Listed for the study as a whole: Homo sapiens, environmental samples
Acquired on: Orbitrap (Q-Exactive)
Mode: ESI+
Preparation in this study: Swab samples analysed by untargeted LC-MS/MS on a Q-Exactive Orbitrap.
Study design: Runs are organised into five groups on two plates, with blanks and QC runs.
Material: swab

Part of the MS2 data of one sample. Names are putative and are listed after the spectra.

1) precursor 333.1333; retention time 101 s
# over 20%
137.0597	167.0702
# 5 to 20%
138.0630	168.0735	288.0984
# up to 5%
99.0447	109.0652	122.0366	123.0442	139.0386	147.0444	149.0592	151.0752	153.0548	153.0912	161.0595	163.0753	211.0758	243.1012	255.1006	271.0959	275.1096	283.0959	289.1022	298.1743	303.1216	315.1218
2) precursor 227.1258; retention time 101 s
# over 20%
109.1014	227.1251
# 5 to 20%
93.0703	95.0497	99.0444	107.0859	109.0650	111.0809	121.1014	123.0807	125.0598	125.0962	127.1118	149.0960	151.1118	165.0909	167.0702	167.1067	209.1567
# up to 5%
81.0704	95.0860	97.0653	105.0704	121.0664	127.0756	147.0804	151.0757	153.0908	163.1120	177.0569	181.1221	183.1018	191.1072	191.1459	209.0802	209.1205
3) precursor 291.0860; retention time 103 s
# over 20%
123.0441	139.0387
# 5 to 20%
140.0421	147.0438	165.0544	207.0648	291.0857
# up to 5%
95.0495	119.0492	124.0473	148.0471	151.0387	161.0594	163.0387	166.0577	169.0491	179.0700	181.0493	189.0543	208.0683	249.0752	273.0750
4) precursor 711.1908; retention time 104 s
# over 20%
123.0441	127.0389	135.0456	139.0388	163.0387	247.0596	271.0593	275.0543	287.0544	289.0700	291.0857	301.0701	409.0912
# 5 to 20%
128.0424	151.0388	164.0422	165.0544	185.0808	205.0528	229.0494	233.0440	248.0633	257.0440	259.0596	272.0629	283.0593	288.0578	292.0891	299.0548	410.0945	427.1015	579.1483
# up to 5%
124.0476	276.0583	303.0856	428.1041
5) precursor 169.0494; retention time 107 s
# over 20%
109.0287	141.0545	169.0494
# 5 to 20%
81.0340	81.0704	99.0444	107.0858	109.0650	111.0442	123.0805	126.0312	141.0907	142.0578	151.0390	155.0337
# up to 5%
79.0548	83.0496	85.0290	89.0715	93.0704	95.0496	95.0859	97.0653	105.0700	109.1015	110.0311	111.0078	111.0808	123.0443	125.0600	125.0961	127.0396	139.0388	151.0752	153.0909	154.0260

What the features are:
1 (333.1333): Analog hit: Epiafzelechin Trimethyl Ether | COc1ccc(C2Oc3cc(OC)cc(OC)c3CC2O)cc1 | [M+H]+ | delta +15.9949 | +O. (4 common, 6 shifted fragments) So [M+H]+ of C18H20O6. Likely change: an extra oxygen (hydroxylated or oxidized form). Treat the relationship as a lead only.
Peak assignments: 167.0702 C9H11O3+ (loss of C9H10O3); 163.0753 C10H11O2+ (loss of C8H10O4); 161.0595 C10H9O2+ (loss of C8H12O4); 153.0548 C8H9O3+ (loss of C10H12O3); 151.0752 C9H11O2+ (loss of C9H10O4); 137.0597 C8H9O2+ (loss of C10H12O4); 123.0442 C7H7O2+; 109.0652 C7H9O+
2 (227.1258): Ion formula C10H20NaO4+; adduct and structure open. May be an in-source fragment. (p = 0.96).
Peak assignments: 227.1251 precursor; 167.1067 C10H15O2+ (loss of H5NaO2); 153.0908 C9H13O2+ (loss of CH7NaO2); 151.1118 C10H15O+ (loss of H5NaO3); 149.0960 C10H13O+ (loss of H7NaO3); 127.1118 C8H15O+ (loss of C2H5NaO3); 127.0756 C7H11O2+ (loss of C3H9NaO2); 125.0598 C7H9O2+ (loss of C3H11NaO2); 111.0809 C7H11O+ (loss of C3H9NaO3); 109.1014 C8H13+ (loss of C2H7NaO4); 109.0650 C7H9O+ (loss of C3H11NaO3); 107.0859 C8H11+ (loss of C2H9NaO4); 105.0704 C8H9+ (loss of C2H11NaO4); 99.0444 C5H7O2+ (loss of C5H13NaO2); 97.0653 C6H9O+ (loss of C4H11NaO3); 95.0860 C7H11+ (loss of C3H9NaO4); 95.0497 C6H7O+ (loss of C4H13NaO3); 93.0703 C7H9+ (loss of C3H11NaO4); 81.0704 C6H9+ (loss of C4H11NaO4)
3 (291.0860): Level 2: epicatechin | C15H14O6 | [M+H]+ | Oc1cc(O)c2c(c1)OC(c1ccc(O)c(O)c1)C(O)C2 The spectrum does not separate it from 3`,4,4`,5,7-Pentahydroxyflavan (Oc1cc(O)c2c(c1)OC(c1ccc(O)c(O)c1)CC2O). Co-elutes with 4, which gives this ion as a fragment: possibly formed in the source.
Peak assignments: 291.0857 precursor; 207.0648 C11H11O4+ (loss of C4H4O2); 189.0543 C11H9O3+ (loss of C4H6O3); 181.0493 C9H9O4+ (loss of C6H6O2); 179.0700 C10H11O3+ (loss of C5H4O3); 169.0491 C8H9O4+ (loss of C7H6O2); 165.0544 C9H9O3+ (loss of C6H6O3); 163.0387 C9H7O3+ (loss of C6H8O3); 161.0594 C10H9O2+ (loss of C5H6O4); 151.0387 C8H7O3+ (loss of C7H8O3); 147.0438 C9H7O2+ (loss of C6H8O4); 139.0387 C7H7O3+ (loss of C8H8O3); 123.0441 C7H7O2+ (loss of C8H8O4); 119.0492 C8H7O+ (loss of C7H8O5); 95.0495 C6H7O+ (loss of C9H8O5)
4 (711.1908): Likely formula C35H34O16 ([M+H]+, ion C35H35O16+). Class: Flavonoids.
Possible structures for C35H34O16 [M+H]+ (probability): Oc1cc(O)c2c(c1)OC(c1ccc(O)c(O)c1)C(OC1OCC(O)C(O)C1O)C2c1c(O)cc(O)c2c1OC(c1ccc(O)c(O)c1)C(O)C2 (in silico) (0.16); Oc1cc(O)c2c(c1)OC(c1ccc(O)c(O)c1)C(O)C2c1c(OC2OCC(O)C(O)C2O)cc(O)c2c1OC(c1ccc(O)c(O)c1)C(O)C2 (0.06); other (0.78)
Peak assignments: 579.1483 C30H27O12+ (loss of C5H8O4); 427.1015 C22H19O9+; 409.0912 C22H17O8+; 303.0856 C16H15O6+; 301.0701 C16H13O6+; 299.0548 C16H11O6+; 291.0857 C15H15O6+; 289.0700 C15H13O6+; 287.0544 C15H11O6+; 283.0593 C16H11O5+; 275.0543 C14H11O6+; 271.0593 C15H11O5+; 259.0596 C14H11O5+; 257.0440 C14H9O5+; 247.0596 C13H11O5+; 233.0440 C12H9O5+; 229.0494 C13H9O4+; 185.0808 C9H13O4+; 165.0544 C9H9O3+; 163.0387 C9H7O3+; 151.0388 C8H7O3+; 139.0388 C7H7O3+; 127.0389 C6H7O3+; 123.0441 C7H7O2+
5 (169.0494): Ion formula C8H9O4+; adduct and structure open. (p = 1.00).
Peak assignments: 169.0494 precursor; 155.0337 C7H7O4+ (loss of CH2); 151.0390 C8H7O3+ (loss of H2O); 141.0545 C7H9O3+ (loss of CO); 127.0396 C6H7O3+ (loss of C2H2O); 126.0312 C6H6O3+•; 111.0442 C6H7O2+ (loss of C2H2O2); 111.0078 C5H3O3+ (loss of C3H6O); 109.0287 C6H5O2+ (loss of C2H4O2); 99.0444 C5H7O2+ (loss of C3H2O2); 81.0704 C6H9+ (loss of C2O4); 81.0340 C5H5O+ (loss of C3H4O3)
